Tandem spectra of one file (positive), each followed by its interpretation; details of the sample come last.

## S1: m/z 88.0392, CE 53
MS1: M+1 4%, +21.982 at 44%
tall: 71.0130 [C3H3O2+]. medium: 88.0395 [C3H6NO2+ precursor] 70.0654 58.0655. short: 70.0290 [C3H4NO+].
Which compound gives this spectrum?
Composition C3H6NO2+; not identified further. Observed at 28.9 min.

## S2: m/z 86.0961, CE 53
tall: 71.0733 86.0966 [C5H12N+ precursor] 56.0501 [C3H6N+]. medium: 58.0655 [C3H8N+] 52.0818. short: 64.9143.
Identity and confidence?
Composition C5H12N+; not identified further. Observed at 29.4 min.

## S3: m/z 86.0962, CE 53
tall: 71.0733 86.0968 [C5H12N+ precursor] 56.0499 [C3H6N+]. medium: 58.0657 [C3H8N+] 56.9175 59.9576.
What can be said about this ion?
Composition C5H12N+; not identified further. Observed at 28.6 min.

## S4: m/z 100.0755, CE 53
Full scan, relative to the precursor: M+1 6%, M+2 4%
tall: 60.0448 [C2H6NO+]. medium: 58.0293 [C2H4NO+] 59.0325. short: 61.0400.
Best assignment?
Composition C5H10NO+; not identified further. Observed at 29.2 min.

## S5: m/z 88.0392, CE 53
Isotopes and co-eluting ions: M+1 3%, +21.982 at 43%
tall: 71.0131 [C3H3O2+]. medium: 70.0655 88.0396 [C3H6NO2+ precursor]. short: 70.0290.
Identity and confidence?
Composition C3H6NO2+; not identified further. Observed at 28.2 min.

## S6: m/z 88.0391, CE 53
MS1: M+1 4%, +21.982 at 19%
tall: 71.0131 [C3H3O2+]. medium: 88.0394 [C3H6NO2+ precursor] 70.0655. short: 58.0656 51.0439.
What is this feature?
Composition C3H6NO2+; not identified further. Observed at 29.8 min.

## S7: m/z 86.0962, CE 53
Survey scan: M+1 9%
tall: 86.0967 [C5H12N+ precursor] 71.0733 58.0656 [C3H8N+]. medium: 56.0500 [C3H6N+].
Which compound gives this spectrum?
Composition C5H12N+; not identified further. Likely class: Organonitrogen compounds. Observed at 28.2 min.

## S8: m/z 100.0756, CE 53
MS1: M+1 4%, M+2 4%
tall: 60.0448 [C2H6NO+]. medium: 59.0325 91.9505. short: 58.0291 [C2H4NO+] 61.0399.
Which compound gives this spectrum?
Composition C5H10NO+; not identified further. Observed at 29.0 min.

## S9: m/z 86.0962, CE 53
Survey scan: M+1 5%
tall: 71.0733 86.0967 [C5H12N+ precursor] 56.0500 [C3H6N+]. medium: 58.0656 [C3H8N+] 83.0443 73.9210. short: 57.0576 72.9037.
Identity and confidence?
Composition C5H12N+; not identified further. Likely class: Organonitrogen compounds. Observed at 29.0 min.

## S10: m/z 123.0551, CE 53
tall: 123.0556 [C6H7N2O+ precursor] 80.0497 [C5H6N+] 95.0687. medium: 95.0606 [C5H7N2+].
What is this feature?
Ion C6H7N2O+, likely [M+H]+ of C6H6N2O; structure open. Observed at 29.6 min.
Possible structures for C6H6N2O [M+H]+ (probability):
13% Isonicotinamide, NC(=O)c1ccncc1
6% Nicotinamide, NC(=O)c1cccnc1
5% 1H-pyrrolo[1,2-d][1,2,4]oxadiazine, C1=NOCc2cccn21
4% 2H-pyrrolo[1,2-e][1,2,5]oxadiazine, C1=Cn2cccc2ON1
72% something else

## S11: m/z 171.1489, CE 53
tall: 72.0447 [C3H6NO+] 55.0547 [C4H7+] 83.0857 [C6H11+]. medium: 107.9035 78.9455 53.0047.
What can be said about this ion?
Ion C9H19N2O+, likely [M+H]+ of C9H18N2O; structure open. Observed at 28.3 min.
Possible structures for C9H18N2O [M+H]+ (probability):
49% 3-Cyclohexyl-1,1-dimethylurea, CN(C)C(=O)NC1CCCCC1
51% something else

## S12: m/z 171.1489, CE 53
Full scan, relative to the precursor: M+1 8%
tall: 72.0447 [C3H6NO+] 55.0548 [C4H7+] 89.0711 [C3H9N2O+] 82.8876. medium: 88.9941 53.9281.
What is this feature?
Ion C9H19N2O+, likely [M+H]+ of C9H18N2O; structure open. Observed at 29.5 min.
Possible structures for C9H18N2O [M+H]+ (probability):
50% 3-Cyclohexyl-1,1-dimethylurea, CN(C)C(=O)NC1CCCCC1
50% something else

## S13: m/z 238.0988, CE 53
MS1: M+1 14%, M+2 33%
tall: 125.0157 [C7H6Cl+]. medium: 238.0994 [C13H17ClNO+ precursor] 128.0623 [C10H8+•] 89.0388 [C7H5+] 163.0314 [C10H8Cl+] 116.0625 129.0705 [C10H9+] 220.0892 115.0547 [C9H7+] 98.9999 [C5H4Cl+].
Annotation?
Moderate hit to Ketamine, C1CCC(=O)C(NC)(c2ccccc2Cl)C1; C13H16ClNO as [M+H]+. The formula is firmer than the structure. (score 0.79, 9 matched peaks). Observed at 29.6 min.

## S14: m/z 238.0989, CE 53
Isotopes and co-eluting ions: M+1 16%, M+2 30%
tall: 125.0158 [C7H6Cl+]. medium: 238.1004 [C13H17ClNO+ precursor] 89.0390 [C7H5+] 220.0896 163.0316 [C10H8Cl+] 115.0550 [C9H7+] 129.0704 [C10H9+] 179.0631 116.0627 128.0627.
What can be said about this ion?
[M+H]+ of C13H16ClNO. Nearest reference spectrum Ketamine, c1ccc(Cl)c(C2(NC)CCCCC2=O)c1; the fit is partial, so an isomer is as likely. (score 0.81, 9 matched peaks). Observed at 28.5 min.

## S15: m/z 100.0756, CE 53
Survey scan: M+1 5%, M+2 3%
tall: 60.0449 [C2H6NO+]. medium: 59.0326 58.0293 [C2H4NO+] 91.9496. short: 61.0400.
Best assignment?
Composition C5H10NO+; not identified further. Observed at 28.2 min.

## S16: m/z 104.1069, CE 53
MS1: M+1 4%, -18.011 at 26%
tall: 104.1074 [C5H14NO+ precursor] 60.0813 [C3H10N+ protonated trimethylamine]. medium: 58.0656 [C3H8N+ dimethyliminium]. short: 59.0734.
What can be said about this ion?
[M]+ of C5H14NO: Choline, C[N+](C)(C)CCO. Observed at 28.8 min.
Possible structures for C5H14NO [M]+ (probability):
92% Choline, C[N+](C)(C)CCO
8% something else

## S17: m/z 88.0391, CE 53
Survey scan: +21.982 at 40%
tall: 71.0130 [C3H3O2+]. medium: 88.0396 [C3H6NO2+ precursor] 70.0654. short: 58.0655 70.0290.
Identity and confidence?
Composition C3H6NO2+; not identified further. Observed at 29.3 min.

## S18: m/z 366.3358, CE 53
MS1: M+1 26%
tall: 67.0545 [C5H7+] 81.0701 [C6H9+] 55.0549 [C4H7+] 189.0612 221.7705 54.0003. medium: 51.8972.
Annotation?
Composition C23H44NO2+; not identified further. Observed at 29.2 min.

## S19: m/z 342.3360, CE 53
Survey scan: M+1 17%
tall: 283.2642 [C18H35O2+] 342.3364 [C21H44NO2+ precursor] 57.0703 [C4H9+] 71.0856 [C5H11+] 188.0017 319.8939 151.0140 76.0987 101.9484.
What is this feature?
Composition C21H44NO2+; not identified further. Observed at 29.8 min.

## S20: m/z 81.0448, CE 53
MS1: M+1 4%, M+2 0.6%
tall: 54.0344 [C3H4N+] 81.0450 [C4H5N2+ precursor]. medium: 53.9979. short: 62.0829 79.0620.
Which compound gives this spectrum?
Composition C4H5N2+; not identified further. Observed at 27.8 min.
Possible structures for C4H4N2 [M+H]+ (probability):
7% Pyrimidine, c1cncnc1
7% Pyrazine, c1cnccn1
3% Pyridazine, c1ccnnc1
83% something else

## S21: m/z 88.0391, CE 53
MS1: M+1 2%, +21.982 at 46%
tall: 71.0131 [C3H3O2+]. medium: 88.0395 [C3H6NO2+ precursor] 70.0656. short: 70.0292 [C3H4NO+] 58.0655.
Which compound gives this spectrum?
Composition C3H6NO2+; not identified further. Observed at 28.6 min.

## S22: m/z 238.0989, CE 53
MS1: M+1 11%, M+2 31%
tall: 125.0157 [C7H6Cl+]. medium: 238.1001 [C13H17ClNO+ precursor] 179.0630 [C11H12Cl+] 128.0627 89.0387 [C7H5+] 220.0901 [C13H15ClN+] 163.0318 [C10H8Cl+] 129.0704 [C10H9+] 72.9375 207.0579 [C12H12ClO+].
Identity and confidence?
Composition C13H17ClNO+; not identified further. Likely class: Benzene and substituted derivatives. Observed at 28.1 min.

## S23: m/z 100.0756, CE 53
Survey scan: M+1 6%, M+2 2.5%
tall: 60.0449 [C2H6NO+]. medium: 58.0292 [C2H4NO+] 70.0372 59.0327 91.9531 91.9487.
Identity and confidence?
Composition C5H10NO+; not identified further. Observed at 27.8 min.

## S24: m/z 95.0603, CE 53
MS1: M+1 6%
tall: 54.0344 [C3H4N+]. short: 55.0422.
Which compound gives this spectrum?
Composition C5H7N2+; not identified further. Observed at 28.8 min.

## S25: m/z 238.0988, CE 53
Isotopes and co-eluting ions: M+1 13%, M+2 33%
tall: 125.0157 [C7H6Cl+]. medium: 238.0998 [C13H17ClNO+ precursor] 179.0630 116.0623 220.0899 128.0623 115.0546 [C9H7+] 89.0388 [C7H5+] 129.0702 [C10H9+]. short: 153.0706.
Best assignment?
Formula C13H16ClNO, ion [M+H]+. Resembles Ketamine (c1(C2(NC)CCCCC2=O)ccccc1Cl) but not peak for peak; possibly an isomer. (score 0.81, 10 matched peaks). Observed at 29.2 min.

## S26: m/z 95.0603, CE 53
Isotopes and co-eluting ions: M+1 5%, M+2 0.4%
tall: 54.0343 [C3H4N+] 55.0377 79.0419 [C5H5N+•] 58.9929.
Identity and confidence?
Composition C5H7N2+; not identified further. Observed at 28.1 min.

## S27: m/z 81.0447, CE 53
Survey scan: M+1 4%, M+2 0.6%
tall: 54.0344 [C3H4N+] 81.0450 [C4H5N2+ precursor]. medium: 53.9980. short: 65.8952 65.8989.
Annotation?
Composition C4H5N2+; not identified further. Observed at 28.5 min.
Possible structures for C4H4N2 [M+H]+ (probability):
7% Pyrimidine, c1cncnc1
7% Pyrazine, c1cnccn1
3% Pyridazine, c1ccnnc1
83% something else

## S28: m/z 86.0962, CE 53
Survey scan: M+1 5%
tall: 86.0966 [C5H12N+ precursor] 71.0732 56.0500 [C3H6N+]. medium: 58.0656 [C3H8N+].
What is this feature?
Composition C5H12N+; not identified further. Observed at 29.8 min.

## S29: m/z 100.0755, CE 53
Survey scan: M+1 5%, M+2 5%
tall: 60.0448 [C2H6NO+]. medium: 59.0324 58.0292 [C2H4NO+]. short: 90.9479 70.0373.
Which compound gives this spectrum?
Composition C5H10NO+; not identified further. Observed at 29.3 min.

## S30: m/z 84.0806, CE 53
tall: 56.0500 [C3H6N+] 84.0811 [C5H10N+ precursor] 74.0968.
Which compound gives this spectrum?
Composition C5H10N+; not identified further. Observed at 29.1 min.
Possible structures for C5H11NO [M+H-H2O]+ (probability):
17% N-Butylformamide, CCCCNC=O
3% Diethylformamide, CCN(C=O)CC
80% something else

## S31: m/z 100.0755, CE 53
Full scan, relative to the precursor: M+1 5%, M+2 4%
tall: 60.0448 [C2H6NO+]. medium: 58.0293 [C2H4NO+] 59.0326 64.0556.
Which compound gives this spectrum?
Composition C5H10NO+; not identified further. Observed at 29.8 min.

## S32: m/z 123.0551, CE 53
tall: 123.0559 [C6H7N2O+ precursor] 80.0496 [C5H6N+] 95.0686 96.0447 [C5H6NO+] 68.0578 96.0748. medium: 95.0611 [C5H7N2+] 53.0390 [C4H5+] 67.0517 78.0343 [C5H4N+].
Which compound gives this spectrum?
[M+H]+ of C6H6N2O: Nicotinamide, NC(=O)c1cccnc1. Observed at 28.0 min.
Possible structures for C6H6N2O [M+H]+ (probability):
94% Nicotinamide, NC(=O)c1cccnc1
6% something else

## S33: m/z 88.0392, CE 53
tall: 71.0131 [C3H3O2+] 70.0655. medium: 88.0397 [C3H6NO2+ precursor]. short: 58.0656.
Identity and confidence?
Composition C3H6NO2+; not identified further. Observed at 27.8 min.

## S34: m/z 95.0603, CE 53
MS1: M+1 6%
tall: 54.0344 [C3H4N+].
What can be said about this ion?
Composition C5H7N2+; not identified further. Observed at 28.0 min.

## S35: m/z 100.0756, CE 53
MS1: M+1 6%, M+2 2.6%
tall: 60.0449 [C2H6NO+]. medium: 58.0293 [C2H4NO+]. short: 59.0326 61.0401 92.0879.
Annotation?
Composition C5H10NO+; not identified further. Observed at 28.6 min.

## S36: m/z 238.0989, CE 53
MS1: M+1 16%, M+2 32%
tall: 125.0157 [C7H6Cl+]. medium: 238.0995 [C13H17ClNO+ precursor] 89.0389 [C7H5+] 128.0625 115.0547 [C9H7+] 129.0703 [C10H9+] 179.0636 [C11H12Cl+] 116.0625 99.0000 [C5H4Cl+] 72.9374.
Identity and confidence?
Composition C13H17ClNO+; not identified further. Observed at 28.9 min.

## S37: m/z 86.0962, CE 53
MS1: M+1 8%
tall: 71.0733 86.0966 [C5H12N+ precursor] 56.0500 [C3H6N+] 58.0656 [C3H8N+]. medium: 69.0213 52.0336.
Annotation?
Composition C5H12N+; not identified further. Observed at 27.8 min.

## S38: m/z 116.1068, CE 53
tall: 70.0654 [C4H8N+] 71.0131 88.0395. medium: 116.1073 [C6H14NO+ precursor].
What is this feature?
Composition C6H14NO+; not identified further. Observed at 28.9 min.

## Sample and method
Organism or sample type: Rattus norvegicus
MS platform: Thermo Q Exactive Orbitrap
Sample: dose: 15 mg/kg/day; material: serum; time: 3 weeks treatment; treatment: fluoxetine; health: control (group housed); chromatography: HILIC; SeQuant ZIC-HILIC (150 x 2.1mm,5um)
Project: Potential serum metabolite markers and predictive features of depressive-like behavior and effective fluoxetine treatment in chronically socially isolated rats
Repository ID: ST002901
